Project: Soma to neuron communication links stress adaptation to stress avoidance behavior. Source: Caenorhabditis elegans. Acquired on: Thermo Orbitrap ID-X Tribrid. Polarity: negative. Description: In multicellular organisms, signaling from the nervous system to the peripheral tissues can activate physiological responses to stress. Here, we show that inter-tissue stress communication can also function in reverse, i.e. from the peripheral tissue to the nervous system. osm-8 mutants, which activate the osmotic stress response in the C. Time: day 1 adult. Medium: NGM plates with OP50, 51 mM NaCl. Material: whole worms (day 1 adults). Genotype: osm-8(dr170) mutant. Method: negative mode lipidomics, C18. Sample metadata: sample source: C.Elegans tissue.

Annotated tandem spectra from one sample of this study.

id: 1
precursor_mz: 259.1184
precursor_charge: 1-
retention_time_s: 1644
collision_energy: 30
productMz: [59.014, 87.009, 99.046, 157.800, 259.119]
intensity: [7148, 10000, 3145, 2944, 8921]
annotation: ["C2H3O2-", "C3H3O3-", "C5H7O2-", null, "precursor"]
Interpretation: Composition C12H19O6-; not identified further.

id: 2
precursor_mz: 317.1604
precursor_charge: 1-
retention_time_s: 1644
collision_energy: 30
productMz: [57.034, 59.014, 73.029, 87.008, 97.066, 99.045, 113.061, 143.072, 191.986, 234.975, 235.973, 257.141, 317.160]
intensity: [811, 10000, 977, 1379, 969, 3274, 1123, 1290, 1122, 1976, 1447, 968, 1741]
annotation: ["C3H5O-", "C2H3O2-", "C3H5O2-", "C3H3O3-", "C6H9O-", "C5H7O2-", "C6H9O2-", null, null, null, null, null, "precursor"]
Interpretation: Best ion formula, uncertain: C15H25O7-.

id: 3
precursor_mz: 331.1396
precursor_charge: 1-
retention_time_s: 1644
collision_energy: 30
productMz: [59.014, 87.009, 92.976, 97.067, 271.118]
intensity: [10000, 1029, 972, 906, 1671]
annotation: ["C2H3O2-", "C3H3O3-", null, "C6H9O-", "C13H19O6-"]
Interpretation: Composition C15H23O8-; not identified further.

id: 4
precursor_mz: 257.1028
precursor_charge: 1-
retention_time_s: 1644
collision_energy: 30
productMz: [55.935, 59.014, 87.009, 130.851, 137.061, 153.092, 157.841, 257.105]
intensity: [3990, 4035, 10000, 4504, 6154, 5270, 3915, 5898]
annotation: [null, "C2H3O2-", "C3H3O3-", null, "C8H9O2-", "C9H13O2-", null, "precursor"]
Interpretation: Composition C12H17O6-; not identified further.

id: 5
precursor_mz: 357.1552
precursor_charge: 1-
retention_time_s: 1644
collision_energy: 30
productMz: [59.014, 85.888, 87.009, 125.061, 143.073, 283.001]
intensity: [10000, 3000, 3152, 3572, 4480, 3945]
annotation: ["C2H3O2-", null, "C3H3O3-", "C7H9O2-", null, null]
Interpretation: Composition C17H25O8-; not identified further.

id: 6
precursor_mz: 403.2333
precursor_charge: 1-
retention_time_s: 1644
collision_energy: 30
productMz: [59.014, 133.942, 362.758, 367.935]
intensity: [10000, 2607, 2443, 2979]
annotation: ["C2H3O2-", null, null, null]
Interpretation: Composition C20H35O8-; not identified further.

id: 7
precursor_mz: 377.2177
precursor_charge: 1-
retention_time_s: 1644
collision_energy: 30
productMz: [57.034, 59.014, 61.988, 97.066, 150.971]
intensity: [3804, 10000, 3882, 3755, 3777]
annotation: ["C3H5O-", "C2H3O2-", null, "C6H9O-", null]
Interpretation: Composition C18H33O8-; not identified further.

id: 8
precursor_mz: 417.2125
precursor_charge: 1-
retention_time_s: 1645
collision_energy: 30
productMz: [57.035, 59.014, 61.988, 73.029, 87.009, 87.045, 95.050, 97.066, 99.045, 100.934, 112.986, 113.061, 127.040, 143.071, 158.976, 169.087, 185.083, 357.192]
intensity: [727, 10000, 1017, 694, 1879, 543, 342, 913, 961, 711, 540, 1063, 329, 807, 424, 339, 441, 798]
annotation: ["C3H5O-", "C2H3O2-", null, "C3H5O2-", "C3H3O3-", "C4H7O2-", null, "C6H9O-", "C5H7O2-", null, null, "C6H9O2-", null, "C7H11O3-", null, null, null, "C18H29O7-"]
Interpretation: Best ion formula, uncertain: C20H33O9-.

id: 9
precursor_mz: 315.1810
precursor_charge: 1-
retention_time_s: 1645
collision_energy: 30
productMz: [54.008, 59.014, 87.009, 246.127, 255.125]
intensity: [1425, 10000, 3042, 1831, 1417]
annotation: [null, "C2H3O2-", "C3H3O3-", null, null]
Interpretation: Composition C16H27O6-; not identified further.

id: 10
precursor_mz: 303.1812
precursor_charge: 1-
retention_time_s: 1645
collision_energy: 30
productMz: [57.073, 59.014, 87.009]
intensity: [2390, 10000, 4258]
annotation: [null, "C2H3O2-", "C3H3O3-"]
Interpretation: Composition C15H27O6-; not identified further.

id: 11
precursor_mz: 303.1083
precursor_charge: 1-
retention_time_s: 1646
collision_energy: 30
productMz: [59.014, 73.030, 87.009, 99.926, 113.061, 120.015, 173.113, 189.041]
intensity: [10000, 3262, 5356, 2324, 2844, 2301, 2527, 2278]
annotation: ["C2H3O2-", "C3H5O2-", "C3H3O3-", null, "C6H9O2-", null, null, "C7H9O6-"]
Interpretation: Composition C13H19O8-; not identified further.

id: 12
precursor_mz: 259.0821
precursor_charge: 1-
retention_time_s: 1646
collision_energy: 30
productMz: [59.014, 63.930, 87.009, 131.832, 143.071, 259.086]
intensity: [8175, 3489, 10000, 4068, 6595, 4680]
annotation: ["C2H3O2-", null, "C3H3O3-", null, "C7H11O3-", null]
Interpretation: Composition C11H15O7-; not identified further.
Ranked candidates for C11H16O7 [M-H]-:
9% CC(=O)OC1C(C)OC(O)(C(C)=O)C1(O)C(C)=O
7% CC(=O)C1(O)OC(C)C(O)(C(C)=O)C1(O)C(C)=O
4% C=C(CCCCOC(=O)C(O)CC(=O)O)C(=O)O
80% other

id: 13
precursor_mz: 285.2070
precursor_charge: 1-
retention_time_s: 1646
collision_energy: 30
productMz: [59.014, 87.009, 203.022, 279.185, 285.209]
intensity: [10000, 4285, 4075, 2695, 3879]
annotation: ["C2H3O2-", "C3H3O3-", null, null, "precursor"]
Interpretation: Composition C16H29O4-; not identified further.

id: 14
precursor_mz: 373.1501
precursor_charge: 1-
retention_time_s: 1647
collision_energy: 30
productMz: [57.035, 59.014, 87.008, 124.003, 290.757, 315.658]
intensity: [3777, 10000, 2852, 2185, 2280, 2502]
annotation: ["C3H5O-", "C2H3O2-", "C3H3O3-", null, null, null]
Interpretation: Composition C17H25O9-; not identified further.

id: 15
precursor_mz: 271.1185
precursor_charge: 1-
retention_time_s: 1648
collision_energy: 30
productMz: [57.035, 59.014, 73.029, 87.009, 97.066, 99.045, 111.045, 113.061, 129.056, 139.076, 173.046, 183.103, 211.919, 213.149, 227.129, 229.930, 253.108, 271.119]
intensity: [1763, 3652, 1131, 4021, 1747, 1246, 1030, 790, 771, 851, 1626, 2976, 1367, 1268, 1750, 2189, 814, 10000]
annotation: ["C3H5O-", "C2H3O2-", "C3H5O2-", "C3H3O3-", "C6H9O-", "C5H7O2-", "C6H7O2-", "C6H9O2-", "C6H9O3-", "C8H11O2-", "C7H9O5-", "C10H15O3-", null, null, "C12H19O4-", null, "C13H17O5-", "precursor"]
Interpretation: Composition C13H19O6-; not identified further.

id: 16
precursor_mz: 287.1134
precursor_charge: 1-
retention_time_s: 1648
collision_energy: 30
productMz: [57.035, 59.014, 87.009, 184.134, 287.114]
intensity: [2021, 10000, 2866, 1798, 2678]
annotation: ["C3H5O-", "C2H3O2-", "C3H3O3-", null, "precursor"]
Interpretation: Composition C13H19O7-; not identified further.

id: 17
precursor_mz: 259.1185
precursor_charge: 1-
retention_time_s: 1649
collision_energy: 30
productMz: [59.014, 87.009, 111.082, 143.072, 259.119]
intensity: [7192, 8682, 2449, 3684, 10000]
annotation: ["C2H3O2-", "C3H3O3-", "C7H11O-", "C7H11O3-", "precursor"]
Interpretation: Composition C12H19O6-; not identified further.

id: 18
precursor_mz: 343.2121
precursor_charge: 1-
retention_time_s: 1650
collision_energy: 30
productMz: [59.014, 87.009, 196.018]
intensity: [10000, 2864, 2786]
annotation: ["C2H3O2-", "C3H3O3-", null]
Interpretation: Composition C18H31O6-; not identified further.

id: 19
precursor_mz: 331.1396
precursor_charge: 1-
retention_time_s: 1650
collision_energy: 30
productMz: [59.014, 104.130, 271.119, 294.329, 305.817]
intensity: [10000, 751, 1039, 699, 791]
annotation: ["C2H3O2-", null, "C13H19O6-", null, null]
Interpretation: Composition C15H23O8-; not identified further.

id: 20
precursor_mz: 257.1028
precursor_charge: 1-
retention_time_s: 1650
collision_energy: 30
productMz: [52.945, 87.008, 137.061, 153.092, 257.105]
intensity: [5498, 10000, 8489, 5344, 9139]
annotation: [null, "C3H3O3-", "C8H9O2-", "C9H13O2-", "precursor"]
Interpretation: Composition C12H17O6-; not identified further.
